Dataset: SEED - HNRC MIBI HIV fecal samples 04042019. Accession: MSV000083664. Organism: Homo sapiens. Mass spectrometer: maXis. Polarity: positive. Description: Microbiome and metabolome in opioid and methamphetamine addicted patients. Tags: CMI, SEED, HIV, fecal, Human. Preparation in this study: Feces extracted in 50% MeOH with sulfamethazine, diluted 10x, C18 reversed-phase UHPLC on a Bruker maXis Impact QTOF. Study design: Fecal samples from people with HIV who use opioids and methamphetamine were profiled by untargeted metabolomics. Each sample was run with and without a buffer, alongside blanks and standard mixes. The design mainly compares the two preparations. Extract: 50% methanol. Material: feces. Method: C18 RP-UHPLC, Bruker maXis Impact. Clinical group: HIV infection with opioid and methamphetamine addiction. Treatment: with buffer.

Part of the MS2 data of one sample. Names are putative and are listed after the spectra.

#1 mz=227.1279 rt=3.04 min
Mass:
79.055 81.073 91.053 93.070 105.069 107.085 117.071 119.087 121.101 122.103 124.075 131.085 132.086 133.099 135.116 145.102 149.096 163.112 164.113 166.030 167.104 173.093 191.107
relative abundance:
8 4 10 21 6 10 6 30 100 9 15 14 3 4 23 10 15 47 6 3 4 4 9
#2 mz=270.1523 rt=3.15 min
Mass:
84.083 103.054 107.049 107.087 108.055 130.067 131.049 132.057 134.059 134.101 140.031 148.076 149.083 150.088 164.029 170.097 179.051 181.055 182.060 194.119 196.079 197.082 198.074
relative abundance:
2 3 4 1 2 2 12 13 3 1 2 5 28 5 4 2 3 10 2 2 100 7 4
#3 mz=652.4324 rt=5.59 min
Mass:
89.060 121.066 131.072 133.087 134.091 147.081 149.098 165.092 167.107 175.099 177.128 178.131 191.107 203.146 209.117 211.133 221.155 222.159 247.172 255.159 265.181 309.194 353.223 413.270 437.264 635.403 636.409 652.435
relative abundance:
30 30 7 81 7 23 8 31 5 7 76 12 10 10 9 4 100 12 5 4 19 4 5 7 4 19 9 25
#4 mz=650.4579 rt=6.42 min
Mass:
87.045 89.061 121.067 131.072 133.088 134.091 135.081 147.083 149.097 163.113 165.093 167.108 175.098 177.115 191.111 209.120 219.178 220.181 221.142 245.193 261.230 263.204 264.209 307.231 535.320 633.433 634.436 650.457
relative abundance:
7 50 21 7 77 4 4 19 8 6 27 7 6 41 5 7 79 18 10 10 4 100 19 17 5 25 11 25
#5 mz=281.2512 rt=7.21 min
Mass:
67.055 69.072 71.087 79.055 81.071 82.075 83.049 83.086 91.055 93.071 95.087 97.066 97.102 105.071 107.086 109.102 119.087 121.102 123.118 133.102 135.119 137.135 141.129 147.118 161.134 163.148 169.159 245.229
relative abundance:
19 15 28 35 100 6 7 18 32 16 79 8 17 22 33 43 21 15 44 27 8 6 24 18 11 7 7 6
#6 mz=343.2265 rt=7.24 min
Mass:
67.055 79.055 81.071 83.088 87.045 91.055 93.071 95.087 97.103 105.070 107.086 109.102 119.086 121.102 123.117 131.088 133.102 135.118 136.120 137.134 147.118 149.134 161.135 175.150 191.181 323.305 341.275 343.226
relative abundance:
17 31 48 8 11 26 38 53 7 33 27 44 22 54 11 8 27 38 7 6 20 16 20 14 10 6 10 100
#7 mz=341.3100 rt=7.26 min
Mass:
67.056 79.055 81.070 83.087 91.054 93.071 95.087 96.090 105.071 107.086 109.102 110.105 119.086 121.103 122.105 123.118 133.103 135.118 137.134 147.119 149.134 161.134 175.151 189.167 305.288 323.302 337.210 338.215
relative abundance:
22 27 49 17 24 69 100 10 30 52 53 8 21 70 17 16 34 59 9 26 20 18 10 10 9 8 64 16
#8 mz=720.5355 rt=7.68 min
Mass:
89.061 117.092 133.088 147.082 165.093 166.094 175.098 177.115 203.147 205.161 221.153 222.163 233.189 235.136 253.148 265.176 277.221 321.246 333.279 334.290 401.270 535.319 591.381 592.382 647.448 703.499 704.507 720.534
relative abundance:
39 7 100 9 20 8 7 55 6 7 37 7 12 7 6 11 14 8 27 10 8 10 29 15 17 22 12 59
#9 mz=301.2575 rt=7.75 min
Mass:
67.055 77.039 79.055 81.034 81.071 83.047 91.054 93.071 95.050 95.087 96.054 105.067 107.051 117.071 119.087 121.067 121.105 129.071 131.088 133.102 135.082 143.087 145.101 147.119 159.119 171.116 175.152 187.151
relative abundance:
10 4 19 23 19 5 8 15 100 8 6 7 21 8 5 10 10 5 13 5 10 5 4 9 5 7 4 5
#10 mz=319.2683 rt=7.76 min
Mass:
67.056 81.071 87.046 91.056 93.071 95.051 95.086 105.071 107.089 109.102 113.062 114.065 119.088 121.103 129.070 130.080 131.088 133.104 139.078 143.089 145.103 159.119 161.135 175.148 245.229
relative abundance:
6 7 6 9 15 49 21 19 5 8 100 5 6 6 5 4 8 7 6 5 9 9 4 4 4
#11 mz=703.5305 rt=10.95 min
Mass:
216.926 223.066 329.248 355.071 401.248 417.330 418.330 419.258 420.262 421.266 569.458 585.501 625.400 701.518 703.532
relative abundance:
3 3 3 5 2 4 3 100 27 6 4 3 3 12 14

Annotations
1 (227.1279): Likely formula C12H18O4 ([M+H]+, ion C12H19O4+). Confidence 0.94.
Peak formulas, by exact mass: 79.055 = C6H7+ | 91.053 = C7H7+ | 93.070 = C7H9+ | 105.069 = C8H9+ | 107.085 = C8H11+ | 117.071 = C9H9+ | 119.087 = C9H11+ | 121.101 = C9H13+ | 131.085 = C10H11+ (loss of C2H8O4) | 135.116 = C10H15+ (loss of C2H4O4) | 145.102 = C11H13+ (loss of CH6O4) | 149.096 = C10H13O+ (loss of C2H6O3) | 163.112 = C11H15O+ (loss of CH2O2 + H2O) | 191.107 = C12H15O2+ (loss of 2 H2O)
Candidates for C12H18O4 [M+H]+, with the chance of each: 12-hydroxyjasmonic acid, O=C(O)CC1CCC(=O)C1CC=CCCO, p=0.16 | 5-[4-(5-oxooxolan-2-yl)butyl]oxolan-2-one, O=C1CCC(CCCCC2CCC(=O)O2)O1, p=0.10 | 3-(2-oxo-1-oxaspiro[4.5]decan-4-yl)propanoic acid, O=C(O)CCC1CC(=O)OC12CCCCC2, p=0.03 | other, p=0.71
2 (270.1523): Likely formula C14H23NO2S ([M+H]+, ion C14H24NO2S+). Confidence 0.99.
Peak formulas, by exact mass: 107.049 = C7H7O+ | 131.049 = C9H7O+ | 148.076 = C9H10NO+ | 196.079 = C10H14NOS+ (loss of C4H10O)
3 (652.4324): Likely formula C32H58O12 ([M+NH4]+, ion C32H62NO12+).
Peak formulas, by exact mass: 89.060 = C4H9O2+ | 121.066 = C8H9O+ | 131.072 = C6H11O3+ | 133.087 = C6H13O3+ | 147.081 = C10H11O+ | 149.098 = C10H13O+ | 165.092 = C10H13O2+ | 167.107 = C10H15O2+ | 177.128 = C12H17O+ | 191.107 = C12H15O2+ | 209.117 = C12H17O3+ | 211.133 = C12H19O3+ | 221.155 = C14H21O2+ | 247.172 = C16H23O2+ | 255.159 = C14H23O4+ | 265.181 = C16H25O3+ | 353.223 = C27H29+ | 413.270 = C19H41O9+ | 635.403 = C32H59O12+ (loss of NH3) | 652.435 = precursor
Candidates for C32H58O12 [M+NH4]+, with the chance of each: CC(C)(C)c1ccc(OCCOCCOCCOCCOCCOCCOCCOCCOCCOCCOCCO)cc1 (in silico), p=0.22 | other, p=0.78
4 (650.4579): Composition C33H64NO11+; not identified further. Likely class: Benzene and substituted derivatives. Confidence 0.97.
Peak formulas, by exact mass: 87.045 = C4H7O2+ | 89.061 = C4H9O2+ | 121.067 = C8H9O+ | 131.072 = C6H11O3+ | 133.088 = C6H13O3+ | 149.097 = C10H13O+ | 163.113 = C11H15O+ | 167.108 = C10H15O2+ | 175.098 = C8H15O4+ | 245.193 = C17H25O+ | 263.204 = C17H27O2+
5 (281.2512): Composition C18H33O2+; not identified further. Likely class: Fatty Acyls.
Peak formulas, by exact mass: 67.055 = C5H7+ | 69.072 = C5H9+ | 71.087 = C5H11+ | 79.055 = C6H7+ | 81.071 = C6H9+ | 83.049 = C5H7O+ | 83.086 = C6H11+ | 91.055 = C7H7+ | 93.071 = C7H9+ | 95.087 = C7H11+ | 97.066 = C6H9O+ | 97.102 = C7H13+ | 105.071 = C8H9+ | 107.086 = C8H11+ | 109.102 = C8H13+ | 119.087 = C9H11+ | 121.102 = C9H13+ | 123.118 = C9H15+ | 133.102 = C10H13+ | 135.119 = C10H15+ | 141.129 = C9H17O+ | 147.118 = C11H15+ | 163.148 = C12H19+ | 169.159 = C11H21O+ | 245.229 = C18H29+ (loss of 2 H2O)
6 (343.2265): Composition C20H32NaO3+; not identified further.
Peak formulas, by exact mass: 67.055 = C5H7+ | 79.055 = C6H7+ | 81.071 = C6H9+ | 87.045 = C4H7O2+ | 91.055 = C7H7+ | 93.071 = C7H9+ | 95.087 = C7H11+ | 97.103 = C7H13+ | 105.070 = C8H9+ | 107.086 = C8H11+ | 109.102 = C8H13+ | 119.086 = C9H11+ | 121.102 = C9H13+ | 123.117 = C9H15+ | 133.102 = C10H13+ | 135.118 = C10H15+ | 137.134 = C10H17+ | 147.118 = C11H15+ | 149.134 = C11H17+ | 161.135 = C12H17+ | 175.150 = C13H19+ | 191.181 = C14H23+ | 343.226 = precursor
7 (341.3100): Likely formula C21H40O3 ([M+H]+, ion C21H41O3+). Confidence 0.91.
Peak formulas, by exact mass: 67.056 = C5H7+ | 79.055 = C6H7+ | 81.070 = C6H9+ | 83.087 = C6H11+ | 91.054 = C7H7+ | 93.071 = C7H9+ | 95.087 = C7H11+ | 105.071 = C8H9+ | 107.086 = C8H11+ | 109.102 = C8H13+ | 119.086 = C9H11+ | 121.103 = C9H13+ | 123.118 = C9H15+ | 133.103 = C10H13+ | 135.118 = C10H15+ | 137.134 = C10H17+ | 149.134 = C11H17+ | 161.134 = C12H17+ | 305.288 = C21H37O+ (loss of 2 H2O)
8 (720.5355): Composition C38H74NO11+; not identified further. Likely class: Benzene and substituted derivatives. Confidence 0.94.
Peak formulas, by exact mass: 117.092 = C6H13O2+ | 147.082 = C10H11O+ | 165.093 = C10H13O2+ | 175.098 = C8H15O4+ | 205.161 = C14H21O+ | 221.153 = C14H21O2+ | 233.189 = C16H25O+ | 333.279 = C22H37O2+ | 591.381 = C30H55O11+ | 703.499 = C38H71O11+ (loss of NH3) | 720.534 = precursor
9 (301.2575): Composition C21H33O+; not identified further. Confidence 0.99.
Peak formulas, by exact mass: 67.055 = C5H7+ | 77.039 = C6H5+ | 79.055 = C6H7+ | 81.034 = C5H5O+ | 81.071 = C6H9+ | 91.054 = C7H7+ | 93.071 = C7H9+ | 95.050 = C6H7O+ | 95.087 = C7H11+ | 117.071 = C9H9+ | 119.087 = C9H11+ | 121.067 = C8H9O+ | 129.071 = C10H9+ | 133.102 = C10H13+ | 135.082 = C9H11O+ | 143.087 = C11H11+ | 145.101 = C11H13+ | 147.119 = C11H15+ | 159.119 = C12H15+ | 171.116 = C13H15+
Candidates, with the chance of each: 2-[(1E,8Z,11Z)-heptadeca-1,8,11-trienyl]furan, CCCCCC=CCC=CCCCCCC=Cc1ccco1 as [M+H]+, p=0.44 | 1,4-Epoxy-16-hydroxyheneicos-1,3,12,14-tetraene, CCCCCC(O)C=CC=CCCCCCCCc1ccco1 as [M+H-H2O]+, p=0.09 | other, p=0.47
10 (319.2683): Composition C21H35O2+; not identified further. Confidence 0.98.
Peak formulas, by exact mass: 67.056 = C5H7+ | 81.071 = C6H9+ | 87.046 = C4H7O2+ | 91.056 = C7H7+ | 93.071 = C7H9+ | 95.051 = C6H7O+ | 95.086 = C7H11+ | 105.071 = C8H9+ | 109.102 = C8H13+ | 113.062 = C6H9O2+ | 121.103 = C9H13+ | 129.070 = C10H9+ | 145.103 = C11H13+ | 159.119 = C12H15+ | 175.148 = C13H19+
11 (703.5305): Composition C44H72NaO5+; not identified further. Another ion of the same compound would help confirm this.
Peak formulas, by exact mass: 419.258 = C26H36NaO3+ | 703.532 = precursor
